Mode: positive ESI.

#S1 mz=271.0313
156.0103:999[C6H6NO2S+] 108.0457:370 151.0738:107 116.0292:99 224.9364:70 157.0139:60 228.8378:44
-> Best structure, with high confidence: sulfamethizole, Cc1nnc(NS(=O)(=O)c2ccc(N)cc2)s1 (C9H10N4O2S2, [M+H]+). (p = 0.92). It comes off at 2.4 min.
Structure candidates for C9H10N4O2S2 [M+H]+, most likely first: sulfamethizole, Cc1nnc(NS(=O)(=O)c2ccc(N)cc2)s1 (0.92) | not listed (0.08)

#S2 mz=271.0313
156.0108:999[C6H6NO2S+] 271.0323:407[C9H11N4O2S2+ precursor] 108.0444:114[C6H6NO+] 157.0131:59 116.0294:43 158.0083:28[C6H8NS2+] 92.0494:20[C6H6N+] 216.2477:12 81.0563:11 147.8708:10
-> [M+H]+, C9H10N4O2S2, Cc1nnc(NS(=O)(=O)c2ccc(N)cc2)s1, sulfamethizole [level 2] A positional isomer or stereoisomer could give the same spectrum. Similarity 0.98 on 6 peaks. It comes off at 2.5 min.

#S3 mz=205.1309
205.1319:999[C10H18N2NaO+ precursor] 178.1190:381[C9H17NNaO+ loss of HCN] 196.1307:84 121.0149:48 153.0176:40 197.7853:39 144.9916:26
-> Composition C10H18N2NaO+; not identified further. (p = 0.94). It comes off at 3.0 min.

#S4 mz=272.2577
254.2483:999[C16H32NO+ loss of H2O] 272.2606:408 255.2530:95 179.0246:44 210.9486:40
-> Composition C16H34NO2+; not identified further. (p = 0.99). It comes off at 3.7 min.
Structure candidates for C16H33NO2 [M+H]+, most likely first: 3-dehydrohexadecasphinganine, CCCCCCCCCCCCCC(=O)C(N)CO (0.12) | not listed (0.88)

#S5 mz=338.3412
338.3419:999[C22H44NO+ precursor] 321.3146:209[C22H41O+ loss of NH3] 303.3038:111[C22H39+ loss of H2O + NH3] 83.0861:66[C6H11+] 322.3203:52 95.0866:48[C7H11+] 97.1010:47[C7H13+] 111.1180:45[C8H15+] 135.1179:42[C10H15+] 149.1327:37[C11H17+]
-> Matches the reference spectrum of FA 22:1 amide: C22H43NO, ion [M+H]+. It comes off at 5.9 min.

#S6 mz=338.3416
338.3419:999[C22H44NO+ precursor] 321.3150:197[C22H41O+ loss of NH3] 303.3046:108[C22H39+ loss of H2O + NH3] 111.1169:54[C8H15+] 83.0864:50[C6H11+] 322.3195:44 97.1013:43[C7H13+] 142.1223:42[C8H16NO+] 114.0926:41 149.1337:41
-> C22H43NO, seen as [M+H]+: FA 22:1 amide. It comes off at 5.9 min.

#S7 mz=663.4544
551.3286:999[C34H48O4P+] 663.4495:746[C42H64O4P+ precursor] 607.3896:652[C38H56O4P+ loss of C4H8] 495.2681:645[C30H40O4P+] 608.4007:340 383.1425:260[C22H24O4P+] 552.3254:183 439.2053:176[C26H32O4P+] 496.2755:164 327.0735:150[C18H16O4P+]
-> C42H63O4P, [M+H]+: Tris(2,4-di-tert-butylphenyl)phosphate or an isomer (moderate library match). CC(C)(C)c1ccc(OP(=O)(Oc2ccc(C(C)(C)C)cc2C(C)(C)C)Oc2ccc(C(C)(C)C)cc2C(C)(C)C)c(C(C)(C)C)c1. It comes off at 6.3 min.

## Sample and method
Acquired on: maXis
Study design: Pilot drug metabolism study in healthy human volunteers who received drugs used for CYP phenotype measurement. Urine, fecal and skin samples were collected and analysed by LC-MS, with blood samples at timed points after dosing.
Run type: blank
Study: DrugMetabolism
